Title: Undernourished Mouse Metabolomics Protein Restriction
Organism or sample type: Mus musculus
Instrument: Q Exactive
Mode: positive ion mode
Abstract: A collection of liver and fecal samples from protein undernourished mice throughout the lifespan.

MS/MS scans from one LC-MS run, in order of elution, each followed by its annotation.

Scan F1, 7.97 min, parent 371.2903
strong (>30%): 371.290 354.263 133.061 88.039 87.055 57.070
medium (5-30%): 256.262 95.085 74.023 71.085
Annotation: [M+H]+ of C20H38N2O4; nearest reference CCCCCCCCCCCCCCCC(=O)NC(CC(N)=O)C(=O)O, or a close isomer. The spectrum does not place double bonds or branches.
Peak formulas, by exact mass: 57.070 = C4H9+; 71.085 = C5H11+; 74.023 = C2H4NO2+; 87.055 = C3H7N2O+; 88.039 = C3H6NO2+; 95.085 = C7H11+; 133.061 = C4H9N2O3+; 256.262 = C16H34NO+; 371.290 = C20H39N2O4+ precursor

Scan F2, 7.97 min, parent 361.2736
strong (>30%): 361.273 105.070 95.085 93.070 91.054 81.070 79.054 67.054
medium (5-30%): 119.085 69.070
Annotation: Ion formula C23H37O3+; adduct and structure open. (p = 1.00).
Peak formulas, by exact mass: 67.054 = C5H7+; 69.070 = C5H9+; 79.054 = C6H7+; 81.070 = C6H9+; 91.054 = C7H7+; 93.070 = C7H9+; 95.085 = C7H11+; 105.070 = C8H9+; 119.085 = C9H11+; 361.273 = C23H37O3+ precursor

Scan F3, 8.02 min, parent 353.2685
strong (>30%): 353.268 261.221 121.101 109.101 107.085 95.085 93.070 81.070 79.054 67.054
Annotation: [M+H]+ of MG 18:3, C21H36O4. (p = 0.93).
Peak formulas, by exact mass: 67.054 = C5H7+; 79.054 = C6H7+; 81.070 = C6H9+; 93.070 = C7H9+; 95.085 = C7H11+; 107.085 = C8H11+; 109.101 = C8H13+; 121.101 = C9H13+; 261.221 = C18H29O+; 353.268 = C21H37O4+ precursor

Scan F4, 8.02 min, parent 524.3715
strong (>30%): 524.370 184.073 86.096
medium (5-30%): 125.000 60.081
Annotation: Level 3: LPC 18:0 | C26H54NO7P | [M+H]+. The spectrum gives chain length, not branching or attachment site.
Peak formulas, by exact mass: 60.081 = C3H10N+; 86.096 = C5H12N+; 125.000 = C2H6O4P+; 184.073 = C5H15NO4P+; 524.370 = C26H55NO7P+ precursor

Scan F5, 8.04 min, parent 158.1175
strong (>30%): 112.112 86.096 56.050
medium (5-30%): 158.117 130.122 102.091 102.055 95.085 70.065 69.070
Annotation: Ion C8H16NO2+, likely [M+H]+ of C8H15NO2; structure open. (p = 0.85).
Ranked candidates for C8H15NO2 [M+H]+: 2-(ethenylamino)-4-methylpentanoic acid, C=CNC(CC(C)C)C(=O)O (0.13); 2-methyl-4-(2-methylpropyl)-1,3-oxazolidin-5-one, CC(C)CC1NC(C)OC1=O (0.04); other (0.83)
Peak formulas, by exact mass: 56.050 = C3H6N+; 69.070 = C5H9+; 70.065 = C4H8N+; 86.096 = C5H12N+; 95.085 = C7H11+; 102.055 = C4H8NO2+; 102.091 = C5H12NO+; 112.112 = C7H14N+; 130.122 = C7H16NO+; 158.117 = C8H16NO2+ precursor

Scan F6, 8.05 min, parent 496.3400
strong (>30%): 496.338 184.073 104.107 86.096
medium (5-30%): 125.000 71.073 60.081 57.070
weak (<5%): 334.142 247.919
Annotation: LPC 16:0, C24H50NO7P, [M+H]+; lysophosphatidylcholine by its class-specific fragments. Branching and the place of the chain on the backbone are not determined.
Peak formulas, by exact mass: 57.070 = C4H9+; 60.081 = C3H10N+; 86.096 = C5H12N+; 104.107 = C5H14NO+; 125.000 = C2H6O4P+; 184.073 = C5H15NO4P+; 496.338 = C24H51NO7P+ precursor

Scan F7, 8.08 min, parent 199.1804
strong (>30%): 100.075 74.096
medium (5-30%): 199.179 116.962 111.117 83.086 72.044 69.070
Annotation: Ion C11H23N2O+, likely [M+H]+ of C11H22N2O; structure open. Class: Organic carbonic acids and derivatives. (p = 0.95).
Ranked candidates for C11H22N2O [M+H]+: 3-cyclohexyl-1,1-diethylurea, CCN(CC)C(=O)NC1CCCCC1 (0.20); other (0.80)
Peak formulas, by exact mass: 69.070 = C5H9+; 72.044 = C3H6NO+; 74.096 = C4H12N+; 83.086 = C6H11+; 100.075 = C5H10NO+; 111.117 = C8H15+; 199.179 = C11H23N2O+ precursor

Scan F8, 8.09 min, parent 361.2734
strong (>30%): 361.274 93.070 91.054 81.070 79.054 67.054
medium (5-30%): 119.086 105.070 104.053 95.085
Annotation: Ion formula C23H37O3+; adduct and structure open. (p = 1.00).
Peak formulas, by exact mass: 67.054 = C5H7+; 79.054 = C6H7+; 81.070 = C6H9+; 91.054 = C7H7+; 93.070 = C7H9+; 95.085 = C7H11+; 105.070 = C8H9+; 119.086 = C9H11+; 361.274 = C23H37O3+ precursor

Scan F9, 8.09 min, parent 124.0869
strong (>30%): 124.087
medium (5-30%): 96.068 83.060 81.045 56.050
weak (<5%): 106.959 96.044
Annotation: Ion formula C6H10N3+; adduct and structure open. (p = 1.00).
Peak formulas, by exact mass: 56.050 = C3H6N+; 81.045 = C4H5N2+; 83.060 = C4H7N2+; 124.087 = C6H10N3+ precursor

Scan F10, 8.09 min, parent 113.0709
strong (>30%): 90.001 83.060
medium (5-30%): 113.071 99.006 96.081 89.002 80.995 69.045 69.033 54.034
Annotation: Ion formula C5H9N2O+; adduct and structure open. (p = 1.00).
Ranked candidates for C5H8N2O [M+H]+: 2H-pyrimidin-1-ylmethanol, OCN1C=CC=NC1 (0.23); N#CCCN1COC1 (in silico) (0.03); other (0.74)
Peak formulas, by exact mass: 54.034 = C3H4N+; 69.033 = C4H5O+; 69.045 = C3H5N2+; 83.060 = C4H7N2+; 113.071 = C5H9N2O+ precursor

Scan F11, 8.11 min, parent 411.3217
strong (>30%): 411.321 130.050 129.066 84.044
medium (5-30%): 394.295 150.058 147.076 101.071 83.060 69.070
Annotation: Ion C23H43N2O4+, likely [M+H]+ of C23H42N2O4; structure open. (p = 0.99).
Peak formulas, by exact mass: 69.070 = C5H9+; 83.060 = C4H7N2+; 84.044 = C4H6NO+; 101.071 = C4H9N2O+; 129.066 = C5H9N2O2+; 130.050 = C5H8NO3+; 147.076 = C5H11N2O3+; 394.295 = C23H40NO4+; 411.321 = C23H43N2O4+ precursor

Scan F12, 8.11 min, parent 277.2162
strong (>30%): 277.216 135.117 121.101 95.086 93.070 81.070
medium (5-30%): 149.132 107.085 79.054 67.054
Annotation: Ion formula C18H29O2+; adduct and structure open. (p = 1.00).
Peak formulas, by exact mass: 67.054 = C5H7+; 79.054 = C6H7+; 81.070 = C6H9+; 93.070 = C7H9+; 95.086 = C7H11+; 107.085 = C8H11+; 121.101 = C9H13+; 135.117 = C10H15+; 149.132 = C11H17+; 277.216 = C18H29O2+ precursor

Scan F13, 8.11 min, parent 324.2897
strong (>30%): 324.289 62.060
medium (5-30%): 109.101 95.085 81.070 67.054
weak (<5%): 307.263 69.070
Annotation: [M+H]+ of NAE 18:2, C20H37NO2. (p = 0.99).
Peak formulas, by exact mass: 62.060 = C2H8NO+; 67.054 = C5H7+; 69.070 = C5H9+; 81.070 = C6H9+; 95.085 = C7H11+; 109.101 = C8H13+; 307.263 = C20H35O2+; 324.289 = C20H38NO2+ precursor

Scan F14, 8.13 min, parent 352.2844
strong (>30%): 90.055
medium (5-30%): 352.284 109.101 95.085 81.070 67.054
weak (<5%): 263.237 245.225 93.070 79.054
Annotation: [M+H]+ of FA 18:2 amide of alanine, C21H37NO3; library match, given at the level the spectrum supports. Compound class: N-acyl amide.
Peak formulas, by exact mass: 67.054 = C5H7+; 79.054 = C6H7+; 81.070 = C6H9+; 90.055 = C3H8NO2+; 93.070 = C7H9+; 95.085 = C7H11+; 109.101 = C8H13+; 245.225 = C18H29+; 263.237 = C18H31O+; 352.284 = C21H38NO3+ precursor

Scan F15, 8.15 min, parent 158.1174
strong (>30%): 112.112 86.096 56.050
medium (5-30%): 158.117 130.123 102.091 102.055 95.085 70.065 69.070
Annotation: Ion C8H16NO2+, likely [M+H]+ of C8H15NO2; structure open. (p = 0.86).
Ranked candidates for C8H15NO2 [M+H]+: 2-(ethenylamino)-4-methylpentanoic acid, C=CNC(CC(C)C)C(=O)O (0.13); 2-methyl-4-(2-methylpropyl)-1,3-oxazolidin-5-one, CC(C)CC1NC(C)OC1=O (0.04); other (0.83)
Peak formulas, by exact mass: 56.050 = C3H6N+; 69.070 = C5H9+; 70.065 = C4H8N+; 86.096 = C5H12N+; 95.085 = C7H11+; 102.055 = C4H8NO2+; 102.091 = C5H12NO+; 112.112 = C7H14N+; 130.123 = C7H16NO+; 158.117 = C8H16NO2+ precursor

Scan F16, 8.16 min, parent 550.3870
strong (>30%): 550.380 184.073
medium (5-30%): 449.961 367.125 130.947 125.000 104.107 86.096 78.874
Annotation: Level 3: LPC 20:1 | C28H56NO7P | [M+H]+.
Peak formulas, by exact mass: 86.096 = C5H12N+; 104.107 = C5H14NO+; 125.000 = C2H6O4P+; 184.073 = C5H15NO4P+; 550.380 = C28H57NO7P+ precursor

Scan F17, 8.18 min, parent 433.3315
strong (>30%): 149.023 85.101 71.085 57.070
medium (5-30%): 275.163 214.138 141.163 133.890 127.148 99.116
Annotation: Ion formula C27H45O4+; adduct and structure open. (p = 1.00).
Peak formulas, by exact mass: 57.070 = C4H9+; 71.085 = C5H11+; 85.101 = C6H13+; 99.116 = C7H15+; 127.148 = C9H19+; 141.163 = C10H21+; 149.023 = C8H5O3+; 275.163 = C17H23O3+

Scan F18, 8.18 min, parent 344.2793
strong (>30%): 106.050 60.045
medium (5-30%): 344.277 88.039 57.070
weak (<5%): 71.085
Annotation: [M+H]+ of Ser-C16:0 (C19H37NO4); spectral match. CCCCCCCCCCCCCCCC(=O)NC(CO)C(=O)O The spectrum does not place double bonds or branches.
Peak formulas, by exact mass: 57.070 = C4H9+; 60.045 = C2H6NO+; 71.085 = C5H11+; 88.039 = C3H6NO2+; 106.050 = C3H8NO3+; 344.277 = C19H38NO4+ precursor

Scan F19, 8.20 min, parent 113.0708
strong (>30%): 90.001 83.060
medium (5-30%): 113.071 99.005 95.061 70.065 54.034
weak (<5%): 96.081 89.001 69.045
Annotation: Ion formula C5H9N2O+; adduct and structure open. (p = 1.00).
Ranked candidates for C5H8N2O [M+H]+: 2H-pyrimidin-1-ylmethanol, OCN1C=CC=NC1 (0.24); N#CCCN1COC1 (in silico) (0.03); other (0.73)
Peak formulas, by exact mass: 54.034 = C3H4N+; 69.045 = C3H5N2+; 70.065 = C4H8N+; 83.060 = C4H7N2+; 95.061 = C5H7N2+; 113.071 = C5H9N2O+ precursor

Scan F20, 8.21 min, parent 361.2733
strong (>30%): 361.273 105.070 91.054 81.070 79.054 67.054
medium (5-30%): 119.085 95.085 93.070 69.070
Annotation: Ion formula C23H37O3+; adduct and structure open. (p = 1.00).
Peak formulas, by exact mass: 67.054 = C5H7+; 69.070 = C5H9+; 79.054 = C6H7+; 81.070 = C6H9+; 91.054 = C7H7+; 93.070 = C7H9+; 95.085 = C7H11+; 105.070 = C8H9+; 119.085 = C9H11+; 361.273 = C23H37O3+ precursor

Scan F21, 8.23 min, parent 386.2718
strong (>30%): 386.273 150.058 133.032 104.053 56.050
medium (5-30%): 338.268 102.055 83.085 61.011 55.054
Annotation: Ion C21H40NO3S+, likely [M+H]+ of C21H39NO3S; structure open. Class: Carboxylic acids and derivatives. (p = 0.98).
Peak formulas, by exact mass: 55.054 = C4H7+; 56.050 = C3H6N+; 61.011 = C2H5S+; 83.085 = C6H11+; 102.055 = C4H8NO2+; 104.053 = C4H10NS+; 133.032 = C5H9O2S+; 150.058 = C5H12NO2S+; 338.268 = C20H36NO3+; 386.273 = C21H40NO3S+ precursor

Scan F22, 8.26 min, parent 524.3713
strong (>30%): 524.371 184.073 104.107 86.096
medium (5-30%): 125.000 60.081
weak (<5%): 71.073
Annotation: lysophosphatidylcholine; LPC 18:0; C26H54NO7P; [M+H]+.
Peak formulas, by exact mass: 60.081 = C3H10N+; 86.096 = C5H12N+; 104.107 = C5H14NO+; 125.000 = C2H6O4P+; 184.073 = C5H15NO4P+; 524.371 = C26H55NO7P+ precursor

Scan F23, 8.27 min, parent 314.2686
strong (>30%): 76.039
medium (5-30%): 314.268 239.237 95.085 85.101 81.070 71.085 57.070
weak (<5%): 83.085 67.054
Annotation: [M+H]+, C18H35NO3, CCCCCCCCCCCCCCCC(=O)NCC(=O)O, N-palmitoylglycine [level 2] Chain isomers are possible. Class: Organic acids and derivatives / Carboxylic acids and derivatives.
Peak formulas, by exact mass: 57.070 = C4H9+; 67.054 = C5H7+; 71.085 = C5H11+; 76.039 = C2H6NO2+; 81.070 = C6H9+; 83.085 = C6H11+; 85.101 = C6H13+; 95.085 = C7H11+; 314.268 = C18H36NO3+ precursor

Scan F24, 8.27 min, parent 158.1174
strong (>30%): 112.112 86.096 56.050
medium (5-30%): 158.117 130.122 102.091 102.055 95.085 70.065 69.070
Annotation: Ion C8H16NO2+, likely [M+H]+ of C8H15NO2; structure open. (p = 0.86).
Ranked candidates for C8H15NO2 [M+H]+: 2-(ethenylamino)-4-methylpentanoic acid, C=CNC(CC(C)C)C(=O)O (0.13); 2-methyl-4-(2-methylpropyl)-1,3-oxazolidin-5-one, CC(C)CC1NC(C)OC1=O (0.04); other (0.83)
Peak formulas, by exact mass: 56.050 = C3H6N+; 69.070 = C5H9+; 70.065 = C4H8N+; 86.096 = C5H12N+; 95.085 = C7H11+; 102.055 = C4H8NO2+; 102.091 = C5H12NO+; 112.112 = C7H14N+; 130.122 = C7H16NO+; 158.117 = C8H16NO2+ precursor

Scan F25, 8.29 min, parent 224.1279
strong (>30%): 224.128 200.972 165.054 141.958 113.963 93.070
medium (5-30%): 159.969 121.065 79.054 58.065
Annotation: Ion formula C12H18NO3+; adduct and structure open. (p = 1.00).
Peak formulas, by exact mass: 58.065 = C3H8N+; 79.054 = C6H7+; 93.070 = C7H9+; 121.065 = C8H9O+; 165.054 = C9H9O3+; 224.128 = C12H18NO3+ precursor

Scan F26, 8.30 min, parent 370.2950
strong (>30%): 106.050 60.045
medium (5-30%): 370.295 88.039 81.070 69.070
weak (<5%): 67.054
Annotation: Ion formula C21H40NO4+; adduct and structure open. Class: Carboxylic acids and derivatives. (p = 1.00).
Peak formulas, by exact mass: 60.045 = C2H6NO+; 67.054 = C5H7+; 69.070 = C5H9+; 81.070 = C6H9+; 88.039 = C3H6NO2+; 106.050 = C3H8NO3+; 370.295 = C21H40NO4+ precursor

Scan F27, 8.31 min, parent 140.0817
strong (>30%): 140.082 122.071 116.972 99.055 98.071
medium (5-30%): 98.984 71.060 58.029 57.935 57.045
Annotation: Ion formula C6H10N3O+; adduct and structure open. (p = 1.00).
Peak formulas, by exact mass: 57.045 = C2H5N2+; 58.029 = C2H4NO+; 71.060 = C3H7N2+; 98.071 = C4H8N3+; 99.055 = C4H7N2O+; 122.071 = C6H8N3+; 140.082 = C6H10N3O+ precursor

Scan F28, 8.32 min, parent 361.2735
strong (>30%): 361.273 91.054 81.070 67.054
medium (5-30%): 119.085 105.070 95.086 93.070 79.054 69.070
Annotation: Ion formula C23H37O3+; adduct and structure open. (p = 1.00).
Peak formulas, by exact mass: 67.054 = C5H7+; 69.070 = C5H9+; 79.054 = C6H7+; 81.070 = C6H9+; 91.054 = C7H7+; 93.070 = C7H9+; 95.086 = C7H11+; 105.070 = C8H9+; 119.085 = C9H11+; 361.273 = C23H37O3+ precursor

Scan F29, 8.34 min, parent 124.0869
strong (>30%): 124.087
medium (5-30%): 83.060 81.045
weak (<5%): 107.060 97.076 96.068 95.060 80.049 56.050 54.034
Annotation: Ion formula C6H10N3+; adduct and structure open. (p = 1.00).
Peak formulas, by exact mass: 54.034 = C3H4N+; 56.050 = C3H6N+; 80.049 = C5H6N+; 81.045 = C4H5N2+; 83.060 = C4H7N2+; 95.060 = C5H7N2+; 97.076 = C5H9N2+; 107.060 = C6H7N2+; 124.087 = C6H10N3+ precursor

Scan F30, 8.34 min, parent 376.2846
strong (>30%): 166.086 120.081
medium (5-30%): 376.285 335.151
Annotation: N-Tetradecanoylphenylalanine, C23H37NO3, [M+H]+, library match (level 2). SMILES CCCCCCCCCCCCCC(=O)NC(Cc1ccccc1)C(=O)O Branching and double-bond position are not determined by this spectrum.
Peak formulas, by exact mass: 120.081 = C8H10N+; 166.086 = C9H12NO2+; 376.285 = C23H38NO3+ precursor

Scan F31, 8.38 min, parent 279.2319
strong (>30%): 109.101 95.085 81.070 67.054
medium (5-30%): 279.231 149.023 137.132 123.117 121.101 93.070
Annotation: Ion formula C18H31O2+; adduct and structure open. (p = 1.00).
Peak formulas, by exact mass: 67.054 = C5H7+; 81.070 = C6H9+; 93.070 = C7H9+; 95.085 = C7H11+; 109.101 = C8H13+; 121.101 = C9H13+; 123.117 = C9H15+; 137.132 = C10H17+; 279.231 = C18H31O2+ precursor

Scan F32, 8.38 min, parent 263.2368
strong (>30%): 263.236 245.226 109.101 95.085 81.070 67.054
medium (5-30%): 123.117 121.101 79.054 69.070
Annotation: Ion formula C18H31O+; adduct and structure open. Class: Fatty Acyls. (p = 1.00).
Peak formulas, by exact mass: 67.054 = C5H7+; 69.070 = C5H9+; 79.054 = C6H7+; 81.070 = C6H9+; 95.085 = C7H11+; 109.101 = C8H13+; 121.101 = C9H13+; 123.117 = C9H15+; 245.226 = C18H29+; 263.236 = C18H31O+ precursor

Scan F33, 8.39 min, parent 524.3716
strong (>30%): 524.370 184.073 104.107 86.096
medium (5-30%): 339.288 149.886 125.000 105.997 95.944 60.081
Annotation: Lipid: LPC 18:0 (C26H54NO7P, [M+H]+).
Peak formulas, by exact mass: 60.081 = C3H10N+; 86.096 = C5H12N+; 104.107 = C5H14NO+; 125.000 = C2H6O4P+; 184.073 = C5H15NO4P+; 339.288 = C21H39O3+; 524.370 = C26H55NO7P+ precursor

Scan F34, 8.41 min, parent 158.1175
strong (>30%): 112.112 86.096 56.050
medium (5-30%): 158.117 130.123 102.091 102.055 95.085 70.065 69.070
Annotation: Ion C8H16NO2+, likely [M+H]+ of C8H15NO2; structure open. (p = 0.87).
Ranked candidates for C8H15NO2 [M+H]+: 2-(ethenylamino)-4-methylpentanoic acid, C=CNC(CC(C)C)C(=O)O (0.13); 2-methyl-4-(2-methylpropyl)-1,3-oxazolidin-5-one, CC(C)CC1NC(C)OC1=O (0.04); other (0.83)
Peak formulas, by exact mass: 56.050 = C3H6N+; 69.070 = C5H9+; 70.065 = C4H8N+; 86.096 = C5H12N+; 95.085 = C7H11+; 102.055 = C4H8NO2+; 102.091 = C5H12NO+; 112.112 = C7H14N+; 130.123 = C7H16NO+; 158.117 = C8H16NO2+ precursor

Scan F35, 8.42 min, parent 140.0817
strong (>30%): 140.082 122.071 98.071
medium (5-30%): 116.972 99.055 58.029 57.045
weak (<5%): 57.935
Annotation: Ion C6H10N3O+, likely [M+H]+ of C6H9N3O; structure open. (p = 0.98).
Ranked candidates for C6H9N3O [M+H]+: N-(1-methylpyrazol-4-yl)acetamide, CC(=O)Nc1cnn(C)c1 (0.07); N-(2-methyl-1H-imidazol-5-yl)acetamide, CC(=O)Nc1cnc(C)[nH]1 (0.06); other (0.87)
Peak formulas, by exact mass: 57.045 = C2H5N2+; 58.029 = C2H4NO+; 98.071 = C4H8N3+; 99.055 = C4H7N2O+; 122.071 = C6H8N3+; 140.082 = C6H10N3O+ precursor

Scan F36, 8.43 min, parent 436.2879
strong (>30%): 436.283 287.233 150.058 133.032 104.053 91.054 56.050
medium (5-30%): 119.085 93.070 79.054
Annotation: [M+H]+ of FA 20:4 amide of methionine, C25H41NO3S; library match, given at the level the spectrum supports. (N-acyl amide).
Peak formulas, by exact mass: 56.050 = C3H6N+; 79.054 = C6H7+; 91.054 = C7H7+; 93.070 = C7H9+; 104.053 = C4H10NS+; 119.085 = C9H11+; 133.032 = C5H9O2S+; 150.058 = C5H12NO2S+; 436.283 = C25H42NO3S+ precursor

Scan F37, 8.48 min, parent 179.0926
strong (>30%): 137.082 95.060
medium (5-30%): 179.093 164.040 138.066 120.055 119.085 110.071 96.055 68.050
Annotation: Ion C8H11N4O+, likely [M+H]+ of C8H10N4O; structure open. (p = 0.90).
Peak formulas, by exact mass: 68.050 = C4H6N+; 95.060 = C5H7N2+; 96.055 = C4H6N3+; 110.071 = C5H8N3+; 120.055 = C6H6N3+; 137.082 = C6H9N4+; 138.066 = C6H8N3O+; 179.093 = C8H11N4O+ precursor

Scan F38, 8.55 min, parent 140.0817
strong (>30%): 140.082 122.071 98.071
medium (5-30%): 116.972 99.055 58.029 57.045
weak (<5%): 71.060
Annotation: Ion C6H10N3O+, likely [M+H]+ of C6H9N3O; structure open. (p = 0.84).
Peak formulas, by exact mass: 57.045 = C2H5N2+; 58.029 = C2H4NO+; 71.060 = C3H7N2+; 98.071 = C4H8N3+; 99.055 = C4H7N2O+; 122.071 = C6H8N3+; 140.082 = C6H10N3O+ precursor
